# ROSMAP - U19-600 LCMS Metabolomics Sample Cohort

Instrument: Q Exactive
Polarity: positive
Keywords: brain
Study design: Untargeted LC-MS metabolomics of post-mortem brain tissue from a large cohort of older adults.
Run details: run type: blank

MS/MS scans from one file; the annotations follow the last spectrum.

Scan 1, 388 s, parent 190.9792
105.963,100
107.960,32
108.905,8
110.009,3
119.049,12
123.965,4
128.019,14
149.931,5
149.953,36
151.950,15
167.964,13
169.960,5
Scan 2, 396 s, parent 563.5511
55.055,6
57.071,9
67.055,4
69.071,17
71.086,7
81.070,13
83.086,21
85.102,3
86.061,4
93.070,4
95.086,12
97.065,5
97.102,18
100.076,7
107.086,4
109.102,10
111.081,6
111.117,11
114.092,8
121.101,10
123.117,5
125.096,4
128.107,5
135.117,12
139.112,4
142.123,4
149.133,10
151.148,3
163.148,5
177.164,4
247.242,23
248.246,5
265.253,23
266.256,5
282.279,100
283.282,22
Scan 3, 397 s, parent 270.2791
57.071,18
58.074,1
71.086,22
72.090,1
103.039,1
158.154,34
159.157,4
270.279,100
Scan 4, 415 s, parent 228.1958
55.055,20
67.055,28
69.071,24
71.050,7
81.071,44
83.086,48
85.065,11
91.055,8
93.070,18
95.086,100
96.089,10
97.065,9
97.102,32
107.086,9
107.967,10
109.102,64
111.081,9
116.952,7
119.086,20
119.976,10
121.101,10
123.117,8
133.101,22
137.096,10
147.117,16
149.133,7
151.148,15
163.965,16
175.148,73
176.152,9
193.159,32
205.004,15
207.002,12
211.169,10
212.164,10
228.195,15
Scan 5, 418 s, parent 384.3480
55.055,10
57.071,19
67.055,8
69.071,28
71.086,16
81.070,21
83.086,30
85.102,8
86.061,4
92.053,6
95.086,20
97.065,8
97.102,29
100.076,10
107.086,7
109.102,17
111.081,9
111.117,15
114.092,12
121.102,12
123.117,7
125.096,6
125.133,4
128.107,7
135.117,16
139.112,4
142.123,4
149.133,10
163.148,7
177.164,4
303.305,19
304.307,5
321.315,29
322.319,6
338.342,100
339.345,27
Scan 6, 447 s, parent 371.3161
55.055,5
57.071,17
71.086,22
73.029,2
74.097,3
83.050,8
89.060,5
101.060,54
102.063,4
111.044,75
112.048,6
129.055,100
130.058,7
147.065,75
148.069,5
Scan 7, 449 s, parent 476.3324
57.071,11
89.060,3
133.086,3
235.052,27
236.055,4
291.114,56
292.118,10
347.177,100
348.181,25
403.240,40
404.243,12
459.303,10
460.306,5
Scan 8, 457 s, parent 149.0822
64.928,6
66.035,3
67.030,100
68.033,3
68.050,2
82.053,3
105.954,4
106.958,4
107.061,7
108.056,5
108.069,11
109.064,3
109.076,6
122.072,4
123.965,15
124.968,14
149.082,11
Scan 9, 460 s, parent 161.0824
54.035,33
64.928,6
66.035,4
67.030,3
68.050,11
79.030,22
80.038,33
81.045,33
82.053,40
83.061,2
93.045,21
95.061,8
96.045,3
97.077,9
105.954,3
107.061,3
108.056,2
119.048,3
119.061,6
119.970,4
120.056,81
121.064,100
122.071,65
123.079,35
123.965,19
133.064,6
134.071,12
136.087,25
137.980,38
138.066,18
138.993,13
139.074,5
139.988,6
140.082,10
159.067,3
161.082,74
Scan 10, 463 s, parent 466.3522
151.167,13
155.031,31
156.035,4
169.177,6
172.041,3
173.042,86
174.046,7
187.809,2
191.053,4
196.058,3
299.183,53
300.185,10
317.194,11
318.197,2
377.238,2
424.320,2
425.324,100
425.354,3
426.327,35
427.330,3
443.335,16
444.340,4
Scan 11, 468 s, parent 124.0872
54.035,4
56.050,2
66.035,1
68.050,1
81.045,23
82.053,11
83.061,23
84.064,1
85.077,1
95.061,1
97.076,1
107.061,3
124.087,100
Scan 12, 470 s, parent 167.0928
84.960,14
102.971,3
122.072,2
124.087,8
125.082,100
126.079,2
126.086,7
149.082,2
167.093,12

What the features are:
1 (190.9792): No confident match or formula.
2 (563.5511): The ion is C36H71N2O2+. Class: Fatty Acyls.
Peak formulas, by exact mass: 55.055: C4H7+ | 57.071: C4H9+ | 67.055: C5H7+ | 69.071: C5H9+ | 71.086: C5H11+ | 81.070: C6H9+ | 83.086: C6H11+ | 93.070: C7H9+ | 95.086: C7H11+ | 97.065: C6H9O+ | 97.102: C7H13+ | 100.076: C5H10NO+ | 109.102: C8H13+ | 111.081: C7H11O+ | 111.117: C8H15+ | 114.092: C6H12NO+ | 121.101: C9H13+ | 123.117: C9H15+ | 125.096: C8H13O+ | 128.107: C7H14NO+ | 135.117: C10H15+ | 142.123: C8H16NO+ | 149.133: C11H17+ | 163.148: C12H19+ | 247.242: C18H31+ | 265.253: C18H33O+ | 282.279: C18H36NO+
3 (270.2791): Ion C17H36NO+, likely [M+H]+ of C17H35NO; structure open.
Peak formulas, by exact mass: 57.071: C4H9+ | 71.086: C5H11+ | 158.154: C9H20NO+ | 270.279: precursor
Structure candidates for C17H35NO [M+H]+, most likely first: N,N-bis(2-ethylhexyl)formamide, CCCCC(CC)CN(C=O)CC(CC)CCCC: 0.28 | N,N-dioctylformamide, CCCCCCCCN(C=O)CCCCCCCC: 0.06 | N-octylnonanamide, CCCCCCCCNC(=O)CCCCCCCC: 0.04 | other: 0.62
4 (228.1958): The ion is C13H26NO2+. Class: Fatty Acyls.
Peak formulas, by exact mass: 55.055: C4H7+ | 67.055: C5H7+ | 69.071: C5H9+ | 71.050: C4H7O+ | 81.071: C6H9+ | 83.086: C6H11+ | 85.065: C5H9O+ | 91.055: C7H7+ | 93.070: C7H9+ | 95.086: C7H11+ | 97.065: C6H9O+ | 97.102: C7H13+ | 107.086: C8H11+ | 109.102: C8H13+ | 111.081: C7H11O+ | 119.086: C9H11+ | 121.101: C9H13+ | 123.117: C9H15+ | 133.101: C10H13+ (loss of C3H13NO2) | 147.117: C11H15+ (loss of C2H11NO2) | 149.133: C11H17+ (loss of C2H9NO2) | 151.148: C11H19+ (loss of C2H7NO2) | 175.148: C13H19+ (loss of 2 H2O + NH3) | 193.159: C13H21O+ (loss of H2O + NH3) | 211.169: C13H23O2+ (loss of NH3) | 212.164: C12H22NO2+ (loss of CH4) | 228.195: precursor
5 (384.3480): Ion C23H46NO3+, likely [M+H]+ of C23H45NO3; structure open. (p = 0.94).
Peak formulas, by exact mass: 55.055: C4H7+ | 57.071: C4H9+ | 67.055: C5H7+ | 69.071: C5H9+ | 71.086: C5H11+ | 81.070: C6H9+ | 83.086: C6H11+ | 85.102: C6H13+ | 95.086: C7H11+ | 97.065: C6H9O+ | 97.102: C7H13+ | 100.076: C5H10NO+ | 107.086: C8H11+ | 109.102: C8H13+ | 111.081: C7H11O+ | 111.117: C8H15+ | 114.092: C6H12NO+ | 121.102: C9H13+ | 123.117: C9H15+ | 125.096: C8H13O+ | 125.133: C9H17+ | 128.107: C7H14NO+ | 135.117: C10H15+ | 139.112: C9H15O+ | 142.123: C8H16NO+ | 149.133: C11H17+ | 163.148: C12H19+ | 303.305: C22H39+ (loss of CH7NO3) | 321.315: C22H41O+ (loss of CH5NO2) | 338.342: C22H44NO+ (loss of CH2O2)
Structure candidates for C23H45NO3 [M+H]+, most likely first: 23-amino-23-oxotricosanoic acid, NC(=O)CCCCCCCCCCCCCCCCCCCCCC(=O)O: 0.14 | other: 0.86
6 (371.3161): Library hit: Di(2-ethylhexyl) adipate; C22H42O4; [M+H]+; CCCCC(CC)COC(=O)CCCCC(=O)OCC(CC)CCCC. Compound class: Lipids and lipid-like molecules > Fatty Acyls.
Peak formulas, by exact mass: 55.055: C4H7+ | 57.071: C4H9+ (piece *CCCC) | 71.086: C5H11+ | 83.050: C5H7O+ | 101.060: C5H9O2+ | 111.044: C6H7O2+ | 129.055: C6H9O3+ | 147.065: C6H11O4+
7 (476.3324): Not annotated.
8 (149.0822): The ion is C7H9N4+. (p = 0.99).
Peak formulas, by exact mass: 67.030: C3H3N2+ (loss of C4H6N2) | 107.061: C6H7N2+ (loss of CH2N2) | 108.056: C5H6N3+ (loss of C2H3N) | 108.069: C6H8N2+• | 109.076: C6H9N2+ (loss of CN2) | 149.082: precursor
9 (161.0824): The ion is C8H9N4+.
Peak formulas, by exact mass: 54.035: C3H4N+ | 66.035: C4H4N+ (loss of C4H5N3) | 68.050: C4H6N+ (loss of C4H3N3) | 79.030: C4H3N2+ (loss of C4H6N2) | 80.038: C4H4N2+• | 81.045: C4H5N2+ (loss of C4H4N2) | 93.045: C5H5N2+ (loss of C3H4N2) | 95.061: C5H7N2+ (loss of C3H2N2) | 119.061: C7H7N2+ (loss of CH2N2) | 120.056: C6H6N3+ (loss of C2H3N) | 121.064: C6H7N3+• | 122.071: C6H8N3+ (loss of C2HN) | 134.071: C7H8N3+ (loss of HCN) | 161.082: precursor
10 (466.3522): Unknown.
11 (124.0872): The ion is C6H10N3+. (p = 1.00).
Peak formulas, by exact mass: 54.035: C3H4N+ (loss of C3H6N2) | 56.050: C3H6N+ (loss of C3H4N2) | 68.050: C4H6N+ (loss of C2H4N2) | 81.045: C4H5N2+ (loss of C2H5N) | 83.061: C4H7N2+ (loss of C2H3N) | 95.061: C5H7N2+ (loss of CH3N) | 97.076: C5H9N2+ (loss of HCN) | 107.061: C6H7N2+ (loss of NH3) | 124.087: precursor
12 (167.0928): Ion C7H11N4O+, likely [M+H]+ of C7H10N4O; structure open. Class: Organonitrogen compounds. (p = 0.93).
Peak formulas, by exact mass: 124.087: C6H10N3+ (loss of HNCO) | 125.082: C5H9N4+ (loss of C2H2O) | 167.093: precursor
Structure candidates for C7H10N4O [M+H]+, most likely first: CC(=O)Nc1nc(C)nc(C)n1 (in silico): 0.06 | CC(=O)Nc1nnc(C)c(C)n1 (in silico): 0.05 | N-[6-(methylamino)pyrimidin-4-yl]acetamide, CNc1cc(NC(C)=O)ncn1: 0.04 | other: 0.85
